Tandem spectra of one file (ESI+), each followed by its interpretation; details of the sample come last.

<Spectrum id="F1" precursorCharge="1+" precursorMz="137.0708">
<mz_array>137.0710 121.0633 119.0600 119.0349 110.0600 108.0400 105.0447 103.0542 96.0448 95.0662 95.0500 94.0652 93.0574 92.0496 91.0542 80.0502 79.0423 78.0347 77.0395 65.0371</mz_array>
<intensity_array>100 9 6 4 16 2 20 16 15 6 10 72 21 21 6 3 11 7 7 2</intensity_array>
<ann>"C7H9N2O+ precursor" "" "C7H7N2+ (loss of H2O)" "" "C6H8NO+ (loss of HCN)" "" "C6H5N2+ (loss of CH4O)" "" "C5H6NO+ (loss of C2H3N)" "" "C6H7O+ (loss of CH2N2)" "C6H8N+ (loss of HNCO)" "" "C6H6N+ (loss of CH3NO)" "" "" "" "C5H4N+ (loss of C2H5NO)" "C6H5+ (loss of CH4N2O)" ""</ann>
</Spectrum>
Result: Ion formula C7H9N2O+; adduct and structure open. Likely class: Pyridines and derivatives. RT = 0.3 min.
Structure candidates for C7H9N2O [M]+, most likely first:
- 1-Methylnicotinamide, C[n+]1cccc(C(N)=O)c1: 0.43
- something else: 0.57

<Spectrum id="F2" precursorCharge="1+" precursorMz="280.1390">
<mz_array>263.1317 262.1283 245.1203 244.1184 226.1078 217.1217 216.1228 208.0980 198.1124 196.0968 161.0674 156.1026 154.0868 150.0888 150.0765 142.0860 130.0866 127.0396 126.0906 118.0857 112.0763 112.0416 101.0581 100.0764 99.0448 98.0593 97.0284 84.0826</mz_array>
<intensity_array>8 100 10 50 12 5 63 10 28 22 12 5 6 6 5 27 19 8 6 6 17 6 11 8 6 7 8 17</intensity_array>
<ann>"" "C11H20NO6+ (loss of H2O)" "" "C11H18NO5+ (loss of 2 H2O)" "C11H16NO4+ (loss of 3 H2O)" "" "C10H18NO4+ (loss of CH2O2 + H2O)" "C11H14NO3+ (loss of H8O4)" "C10H16NO3+ (loss of CH6O4)" "C10H14NO3+ (loss of CH8O4)" "" "C8H14NO2+" "C8H12NO2+" "" "C5H12NO4+" "C7H12NO2+" "C6H12NO2+" "C6H7O3+" "C7H12NO+" "C5H12NO2+" "C6H10NO+" "C5H6NO2+" "" "C5H10NO+" "C5H7O2+" "C5H8NO+" "C5H5O2+" "C5H10N+"</ann>
</Spectrum>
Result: Ion C11H22NO7+, likely [M+H]+ of C11H21NO7; structure open. RT = 0.3 min.
Structure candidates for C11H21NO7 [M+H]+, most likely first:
- N-(1-deoxy-fructopyranos-1-yl)-valine betaine, CC(C)C(NCC1(O)OCC(O)C(O)C1O)C(=O)O: 0.10
- N-(1-Deoxy-1-fructosyl)valine, CC(C)C(NCC1(O)OC(CO)C(O)C1O)C(=O)O: 0.09
- CC(C)C(NCC(=O)C(O)C(O)C(O)CO)C(=O)O: 0.04
- something else: 0.77

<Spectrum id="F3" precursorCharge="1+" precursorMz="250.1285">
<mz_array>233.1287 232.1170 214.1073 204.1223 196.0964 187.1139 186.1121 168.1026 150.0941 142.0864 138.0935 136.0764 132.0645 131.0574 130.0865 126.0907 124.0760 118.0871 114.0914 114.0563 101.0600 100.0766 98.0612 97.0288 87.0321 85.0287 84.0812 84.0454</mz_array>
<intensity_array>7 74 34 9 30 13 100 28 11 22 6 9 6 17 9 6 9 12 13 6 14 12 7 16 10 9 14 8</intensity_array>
<ann>"" "C10H18NO5+ (loss of H2O)" "C10H16NO4+ (loss of 2 H2O)" "C9H18NO4+ (loss of CH2O2)" "C10H14NO3+ (loss of 3 H2O)" "" "C9H16NO3+ (loss of CH2O2 + H2O)" "C9H14NO2+ (loss of CH6O4)" "" "C7H12NO2+" "C8H12NO+" "C8H10NO+" "C5H10NO3+" "" "C6H12NO2+" "C7H12NO+" "C7H10NO+" "C5H12NO2+" "C6H12NO+" "C5H8NO2+" "C5H9O2+" "C5H10NO+" "C5H8NO+" "C5H5O2+" "" "C4H5O2+" "C5H10N+" "C4H6NO+"</ann>
</Spectrum>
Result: Ion C10H20NO6+, likely [M+H]+ of C10H19NO6; structure open. RT = 0.3 min.
Structure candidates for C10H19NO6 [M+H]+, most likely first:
- CC(C)C(NCC1(O)OCC(O)C1O)C(=O)O (in silico): 0.12
- CC(C)C(NCC(=O)C(O)C(O)CO)C(=O)O: 0.08
- something else: 0.80

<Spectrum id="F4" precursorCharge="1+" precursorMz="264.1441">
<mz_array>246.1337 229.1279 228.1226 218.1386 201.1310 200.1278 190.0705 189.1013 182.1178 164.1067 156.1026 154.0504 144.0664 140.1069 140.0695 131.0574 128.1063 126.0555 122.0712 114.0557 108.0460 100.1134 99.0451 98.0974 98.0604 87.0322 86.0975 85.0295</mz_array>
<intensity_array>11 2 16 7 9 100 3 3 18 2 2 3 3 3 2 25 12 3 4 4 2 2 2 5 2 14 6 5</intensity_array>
<ann>"C11H20NO5+ (loss of H2O)" "" "C11H18NO4+ (loss of 2 H2O)" "C10H20NO4+ (loss of CH2O2)" "" "C10H18NO3+ (loss of CH2O2 + H2O)" "" "" "C10H16NO2+ (loss of CH6O4)" "C10H14NO+" "" "" "" "C8H14NO+" "" "" "C7H14NO+" "C6H8NO2+" "" "" "" "" "" "C6H12N+" "" "" "C5H12N+" "C4H5O2+"</ann>
</Spectrum>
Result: Level 3: related to the [M+H]+ ion of a known compound, CC(C)(C)C(N)C(=O)OCC(=O)C(O)C(O)C(O)CO, with -CH2O (-30.0106 Da). That gives C11H21NO6 ([M+H]+). The formula is firmer than the structure. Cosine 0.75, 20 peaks. RT = 0.4 min

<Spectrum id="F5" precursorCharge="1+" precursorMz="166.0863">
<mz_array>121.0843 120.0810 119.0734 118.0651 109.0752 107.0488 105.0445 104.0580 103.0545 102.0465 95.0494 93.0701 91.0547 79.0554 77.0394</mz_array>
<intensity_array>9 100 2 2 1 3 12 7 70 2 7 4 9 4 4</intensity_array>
<ann>"" "C8H10N+ phenylalanine immonium" "" "C8H8N+ (loss of CH4O2)" "" "" "" "" "C8H7+ (loss of CH5NO2)" "" "C6H7O+ (loss of C3H5NO)" "C7H9+ (loss of C2H3NO2)" "C7H7+ benzyl/tropylium" "C6H7+ (loss of C3H5NO2)" ""</ann>
</Spectrum>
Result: [M+H]+ of Phenylalanine (C9H11NO2); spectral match. NC(Cc1ccccc1)C(=O)O. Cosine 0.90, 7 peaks. RT = 0.5 min

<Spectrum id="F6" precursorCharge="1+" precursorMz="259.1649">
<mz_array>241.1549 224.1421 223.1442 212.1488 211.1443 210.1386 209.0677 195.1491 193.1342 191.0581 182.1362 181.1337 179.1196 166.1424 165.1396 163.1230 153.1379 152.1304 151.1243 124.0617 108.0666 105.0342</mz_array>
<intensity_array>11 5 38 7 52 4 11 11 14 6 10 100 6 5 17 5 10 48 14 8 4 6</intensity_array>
<ann>"C12H21N2O3+ (loss of H2O)" "" "C12H19N2O2+ (loss of 2 H2O)" "" "C11H19N2O2+ (loss of CH4O2)" "" "" "C11H19N2O+ (loss of CH2O2 + H2O)" "C11H17N2O+ (loss of CH6O3)" "" "" "C10H17N2O+ (loss of C2H6O3)" "C10H15N2O+ (loss of C2H8O3)" "" "C10H17N2+ (loss of C2H6O4)" "C10H15N2+ (loss of C2H8O4)" "C9H17N2+" "" "C9H15N2+" "C3H10NO4+" "C3H10NO3+" "C7H5O+"</ann>
</Spectrum>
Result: Ion C12H23N2O4+, likely [M+H]+ of C12H22N2O4; structure open. Likely class: Azoles. RT = 0.7 min.
Structure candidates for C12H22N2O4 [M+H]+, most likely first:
- CCCCCc1ncc(C(O)C(O)C(O)CO)[nH]1 (in silico): 0.21
- something else: 0.79

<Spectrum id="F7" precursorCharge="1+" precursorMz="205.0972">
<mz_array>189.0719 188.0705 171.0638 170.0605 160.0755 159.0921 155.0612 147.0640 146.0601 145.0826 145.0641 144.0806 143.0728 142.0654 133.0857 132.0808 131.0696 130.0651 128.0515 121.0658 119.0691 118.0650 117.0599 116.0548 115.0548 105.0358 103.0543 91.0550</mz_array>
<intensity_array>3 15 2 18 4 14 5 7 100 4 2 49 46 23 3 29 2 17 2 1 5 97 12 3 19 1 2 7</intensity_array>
<ann>"" "C11H10NO2+ (loss of NH3)" "" "C11H8NO+ (loss of H2O + NH3)" "" "C10H11N2+ tryptophan immonium" "" "" "C9H8NO+ (loss of C2H5NO)" "" "" "C10H10N+ (loss of CH3NO2)" "" "C10H8N+ (loss of CH5NO2)" "" "C9H10N+ (loss of C2H3NO2)" "" "C9H8N+ indolylmethyl (quinolinium)" "" "" "" "C8H8N+ (loss of C3H5NO2)" "" "" "C9H7+ (loss of C2H6N2O2)" "" "" "C7H7+"</ann>
</Spectrum>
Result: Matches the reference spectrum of Tryptophan. Formula C11H12N2O2, ion [M+H]+, structure c12ccccc1[nH]cc2CC(N)C(=O)O. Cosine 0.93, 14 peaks. RT = 0.9 min

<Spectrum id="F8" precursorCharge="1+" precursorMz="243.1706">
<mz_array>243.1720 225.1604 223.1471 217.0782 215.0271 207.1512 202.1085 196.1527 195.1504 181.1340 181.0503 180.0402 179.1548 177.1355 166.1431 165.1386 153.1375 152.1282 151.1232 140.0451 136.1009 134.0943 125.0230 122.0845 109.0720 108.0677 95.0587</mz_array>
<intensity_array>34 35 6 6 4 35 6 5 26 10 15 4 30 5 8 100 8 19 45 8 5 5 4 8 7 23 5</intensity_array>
<ann>"C12H23N2O3+ precursor" "C12H21N2O2+ (loss of H2O)" "" "" "" "C12H19N2O+ (loss of 2 H2O)" "" "" "C11H19N2O+ (loss of CH4O2)" "C10H17N2O+ (loss of C2H6O2)" "" "" "C11H19N2+ (loss of CH2O2 + H2O)" "" "" "C10H17N2+ (loss of C2H6O3)" "C9H17N2+ (loss of C3H6O3)" "" "C9H15N2+ (loss of C3H8O3)" "" "" "" "" "" "" "C3H10NO3+" ""</ann>
</Spectrum>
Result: Ion C12H23N2O3+, likely [M+H]+ of C12H22N2O3; structure open. RT = 1.2 min

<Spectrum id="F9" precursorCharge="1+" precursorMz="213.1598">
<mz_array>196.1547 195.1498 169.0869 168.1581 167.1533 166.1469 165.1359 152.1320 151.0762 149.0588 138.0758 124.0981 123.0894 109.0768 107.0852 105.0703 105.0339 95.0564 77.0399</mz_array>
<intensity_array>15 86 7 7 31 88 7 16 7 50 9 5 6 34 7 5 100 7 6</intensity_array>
<ann>"" "C11H19N2O+ (loss of H2O)" "" "" "C10H19N2+ (loss of CH2O2)" "" "" "" "" "" "" "" "" "C6H9N2+" "C8H11+" "C8H9+" "C7H5O+" "" "C6H5+"</ann>
</Spectrum>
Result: Best ion formula, uncertain: C11H21N2O2+. RT = 1.3 min

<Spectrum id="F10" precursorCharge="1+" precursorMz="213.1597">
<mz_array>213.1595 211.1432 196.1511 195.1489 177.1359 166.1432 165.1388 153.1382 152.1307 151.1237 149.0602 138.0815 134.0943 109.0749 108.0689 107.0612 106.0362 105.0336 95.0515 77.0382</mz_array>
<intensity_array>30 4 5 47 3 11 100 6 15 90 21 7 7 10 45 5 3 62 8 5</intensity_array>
<ann>"C11H21N2O2+ precursor" "" "" "C11H19N2O+ (loss of H2O)" "" "" "C10H17N2+ (loss of CH4O2)" "C9H17N2+ (loss of C2H4O2)" "" "C9H15N2+ (loss of C2H6O2)" "" "" "" "" "" "C6H7N2+" "" "C7H5O+" "" "C6H5+"</ann>
</Spectrum>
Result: Ion formula C11H21N2O2+; adduct and structure open. RT = 1.4 min

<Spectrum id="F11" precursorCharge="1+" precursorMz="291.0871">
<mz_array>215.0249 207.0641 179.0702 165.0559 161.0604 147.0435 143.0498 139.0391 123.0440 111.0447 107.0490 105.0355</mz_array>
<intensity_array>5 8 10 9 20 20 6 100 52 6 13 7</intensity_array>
<ann>"" "C11H11O4+ (loss of C4H4O2)" "C10H11O3+" "C9H9O3+" "C10H9O2+" "C9H7O2+" "C10H7O+" "C7H7O3+" "C7H7O2+" "C6H7O2+" "" ""</ann>
</Spectrum>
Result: Putatively epicatechin (C15H14O6, [M+H]+): Oc1cc(O)c2c(c1)OC(c1ccc(O)c(O)c1)C(O)C2 Could also be 3`,4,4`,5,7-Pentahydroxyflavan (Oc1cc(O)c2c(c1)OC(c1ccc(O)c(O)c1)CC2O). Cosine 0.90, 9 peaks. RT = 1.6 min

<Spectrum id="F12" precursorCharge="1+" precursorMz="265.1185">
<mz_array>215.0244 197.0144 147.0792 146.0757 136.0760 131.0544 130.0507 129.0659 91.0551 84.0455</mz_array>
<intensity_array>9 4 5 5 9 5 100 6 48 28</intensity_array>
<ann>"" "" "C10H11O+" "" "C8H10NO+" "" "C5H8NO3+" "C5H9N2O2+" "C7H7+ benzyl/tropylium" "C4H6NO+"</ann>
</Spectrum>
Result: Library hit: Phenylacetylglutamine; C13H16N2O4; [M+H]+; NC(=O)CCC(NC(=O)Cc1ccccc1)C(=O)O. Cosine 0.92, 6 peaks. RT = 1.8 min

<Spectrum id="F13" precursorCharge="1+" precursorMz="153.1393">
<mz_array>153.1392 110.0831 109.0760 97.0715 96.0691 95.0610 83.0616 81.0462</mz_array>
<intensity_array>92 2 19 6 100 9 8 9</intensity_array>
<ann>"C9H17N2+ precursor" "" "C6H9N2+ (loss of C3H8)" "" "" "C5H7N2+ (loss of C4H10)" "C4H7N2+ (loss of C5H10)" "C4H5N2+ (loss of C5H12)"</ann>
</Spectrum>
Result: Ion formula C9H17N2+; adduct and structure open. Likely class: Azoles. RT = 2.5 min

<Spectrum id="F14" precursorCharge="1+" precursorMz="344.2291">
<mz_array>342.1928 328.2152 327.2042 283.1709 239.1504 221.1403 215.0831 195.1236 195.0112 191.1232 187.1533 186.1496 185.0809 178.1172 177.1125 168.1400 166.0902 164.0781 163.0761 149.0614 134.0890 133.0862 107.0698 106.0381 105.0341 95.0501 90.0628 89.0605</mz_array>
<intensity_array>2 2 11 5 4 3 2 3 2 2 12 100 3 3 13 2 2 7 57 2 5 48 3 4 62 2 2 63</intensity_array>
<ann>"" "" "C14H31O8+ (loss of NH3)" "" "" "" "" "" "" "" "" "C10H20NO2+" "" "" "C8H17O4+" "" "" "" "C10H11O2+" "" "" "C6H13O3+" "" "" "C7H5O+" "" "" "C4H9O2+"</ann>
</Spectrum>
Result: Ion formula C14H34NO8+; adduct and structure open. Likely class: Organooxygen compounds. RT = 2.6 min

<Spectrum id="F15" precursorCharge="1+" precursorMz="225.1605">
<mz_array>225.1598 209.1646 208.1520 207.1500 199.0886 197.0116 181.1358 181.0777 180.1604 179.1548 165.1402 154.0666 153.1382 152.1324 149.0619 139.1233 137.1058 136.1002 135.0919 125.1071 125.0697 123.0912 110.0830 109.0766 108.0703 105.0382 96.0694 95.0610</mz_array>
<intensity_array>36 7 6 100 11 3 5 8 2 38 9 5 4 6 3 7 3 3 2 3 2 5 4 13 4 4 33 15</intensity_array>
<ann>"C12H21N2O2+ precursor" "" "" "C12H19N2O+ (loss of H2O)" "" "" "C10H17N2O+ (loss of C2H4O)" "" "" "C11H19N2+ (loss of CH2O2)" "C10H17N2+ (loss of C2H4O2)" "" "" "" "" "C8H15N2+ (loss of C4H6O2)" "" "" "" "" "" "C7H11N2+" "" "C6H9N2+" "" "" "" "C5H7N2+"</ann>
</Spectrum>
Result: Ion formula C12H21N2O2+; adduct and structure open. Likely class: Fatty Acyls. RT = 2.8 min

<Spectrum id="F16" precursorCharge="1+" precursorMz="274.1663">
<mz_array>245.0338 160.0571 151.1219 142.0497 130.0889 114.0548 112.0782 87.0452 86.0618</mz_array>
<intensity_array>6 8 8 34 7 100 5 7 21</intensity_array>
<ann>"" "" "" "C6H8NO3+" "" "C5H8NO2+" "" "C4H7O2+" "C4H8NO+"</ann>
</Spectrum>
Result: Ion C13H24NO5+, likely [M+H]+ of C13H23NO5; structure open. RT = 2.8 min.
Structure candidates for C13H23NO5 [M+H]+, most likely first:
- CCCCCC(=O)CC(NCCCC(=O)O)C(=O)O (in silico): 0.21
- something else: 0.79

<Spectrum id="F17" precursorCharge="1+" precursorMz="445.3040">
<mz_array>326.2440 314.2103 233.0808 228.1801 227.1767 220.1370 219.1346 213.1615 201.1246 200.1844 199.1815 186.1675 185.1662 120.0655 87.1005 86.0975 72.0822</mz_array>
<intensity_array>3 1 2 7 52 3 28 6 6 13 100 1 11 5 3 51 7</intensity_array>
<ann>"" "" "" "" "C12H23N2O2+" "" "C9H19N2O4+" "C11H21N2O2+" "C9H17N2O3+" "" "C11H23N2O+" "" "C10H21N2O+" "C4H10NO3+" "" "C5H12N+" "C4H10N+"</ann>
</Spectrum>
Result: Ion C21H41N4O6+, likely [M+H]+ of C21H40N4O6; structure open. Likely class: Polypeptides. RT = 2.9 min

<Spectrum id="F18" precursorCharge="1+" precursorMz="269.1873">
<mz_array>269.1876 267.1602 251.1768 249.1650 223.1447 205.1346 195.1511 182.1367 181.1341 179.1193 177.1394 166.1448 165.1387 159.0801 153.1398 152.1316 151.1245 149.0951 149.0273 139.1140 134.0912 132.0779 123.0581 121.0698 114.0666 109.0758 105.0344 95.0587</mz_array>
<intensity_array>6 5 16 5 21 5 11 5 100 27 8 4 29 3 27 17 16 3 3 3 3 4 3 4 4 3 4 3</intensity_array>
<ann>"C14H25N2O3+ precursor" "" "C14H23N2O2+ (loss of H2O)" "" "C12H19N2O2+ (loss of C2H6O)" "C12H17N2O+ (loss of C2H8O2)" "C11H19N2O+ (loss of C3H6O2)" "" "C10H17N2O+ (loss of C4H8O2)" "C10H15N2O+ (loss of C4H10O2)" "C11H17N2+ (loss of C3H8O3)" "" "C10H17N2+" "" "C9H17N2+" "" "C9H15N2+" "" "" "" "" "" "" "" "" "" "C7H5O+" ""</ann>
</Spectrum>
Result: Level 4: C14H24N2O3 | [M+H]+. RT = 3.0 min

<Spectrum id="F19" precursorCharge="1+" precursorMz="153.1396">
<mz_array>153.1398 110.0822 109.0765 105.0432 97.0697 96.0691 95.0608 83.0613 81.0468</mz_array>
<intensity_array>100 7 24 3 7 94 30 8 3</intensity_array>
<ann>"C9H17N2+ precursor" "" "C6H9N2+ (loss of C3H8)" "" "" "" "C5H7N2+ (loss of C4H10)" "C4H7N2+ (loss of C5H10)" ""</ann>
</Spectrum>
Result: Ion formula C9H17N2+; adduct and structure open. RT = 3.1 min

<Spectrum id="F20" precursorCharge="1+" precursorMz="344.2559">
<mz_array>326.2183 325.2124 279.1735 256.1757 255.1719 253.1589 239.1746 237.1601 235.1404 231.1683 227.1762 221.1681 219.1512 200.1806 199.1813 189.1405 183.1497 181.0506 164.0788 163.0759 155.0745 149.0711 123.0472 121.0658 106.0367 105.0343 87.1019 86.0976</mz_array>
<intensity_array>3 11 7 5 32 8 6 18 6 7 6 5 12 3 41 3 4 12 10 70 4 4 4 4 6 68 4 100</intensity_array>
<ann>"" "" "" "" "C13H23N2O3+ (loss of C4H11NO)" "" "C13H23N2O2+" "" "" "" "C12H23N2O2+" "" "" "" "C11H23N2O+" "" "" "C9H9O4+" "" "C10H11O2+" "" "C8H9N2O+" "" "C8H9O+" "" "C7H5O+" "" "C5H12N+"</ann>
</Spectrum>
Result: Ion C17H34N3O4+, likely [M+H]+ of C17H33N3O4; structure open. RT = 3.2 min.
Structure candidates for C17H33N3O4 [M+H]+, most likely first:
- Leu-Leu-Val, CC(C)CC(N)C(=O)NC(CC(C)C)C(=O)NC(C(=O)O)C(C)C: 0.06
- Ile-Leu-Val, CCC(C)C(N)C(=O)NC(CC(C)C)C(=O)NC(C(=O)O)C(C)C: 0.03
- Leu-Ile-Val, CCC(C)C(NC(=O)C(N)CC(C)C)C(=O)NC(C(=O)O)C(C)C: 0.03
- something else: 0.88

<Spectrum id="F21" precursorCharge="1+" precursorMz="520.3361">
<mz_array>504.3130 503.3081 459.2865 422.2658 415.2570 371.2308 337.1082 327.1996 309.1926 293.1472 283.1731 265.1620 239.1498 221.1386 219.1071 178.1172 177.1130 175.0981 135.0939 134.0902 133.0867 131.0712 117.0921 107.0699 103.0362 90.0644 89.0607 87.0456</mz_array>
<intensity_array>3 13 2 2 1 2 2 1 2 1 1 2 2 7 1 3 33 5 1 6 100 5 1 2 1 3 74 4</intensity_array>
<ann>"" "C22H47O12+ (loss of NH3)" "" "" "" "" "" "" "" "" "" "" "" "C10H21O5+" "" "" "C8H17O4+" "C8H15O4+" "" "" "C6H13O3+" "C6H11O3+" "" "" "" "" "C4H9O2+" "C4H7O2+"</ann>
</Spectrum>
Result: [M+NH4]+ of undecaethylene glycol (C22H46O12); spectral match. OCCOCCOCCOCCOCCOCCOCCOCCOCCOCCOCCO. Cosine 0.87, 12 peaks. RT = 3.2 min

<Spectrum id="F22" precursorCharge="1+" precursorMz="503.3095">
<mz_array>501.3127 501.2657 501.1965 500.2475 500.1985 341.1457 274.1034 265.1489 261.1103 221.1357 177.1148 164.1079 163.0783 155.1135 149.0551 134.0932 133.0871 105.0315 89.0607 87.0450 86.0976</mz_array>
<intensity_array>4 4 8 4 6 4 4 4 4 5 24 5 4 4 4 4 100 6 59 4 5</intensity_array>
<ann>"" "" "" "" "" "" "" "" "C15H17O4+" "C17H17+" "C8H17O4+" "" "" "" "" "" "C6H13O3+" "" "C4H9O2+" "" ""</ann>
</Spectrum>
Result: Best structure, with high confidence: undecaethylene glycol, OCCOCCOCCOCCOCCOCCOCCOCCOCCOCCOCCO (C22H46O12, [M+H]+). Likely class: Organooxygen compounds. RT = 3.2 min.
Structure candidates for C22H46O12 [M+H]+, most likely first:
- undecaethylene glycol, OCCOCCOCCOCCOCCOCCOCCOCCOCCOCCOCCO: 0.92
- something else: 0.08

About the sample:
Sample origin: Homo sapiens
Instrument: maXis
Preparation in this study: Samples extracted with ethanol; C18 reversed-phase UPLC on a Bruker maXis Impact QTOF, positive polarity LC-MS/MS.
Method: C18 RP-UPLC maXis Impact positive mode
Material: feces
Clinical group: healthy late preterm infant
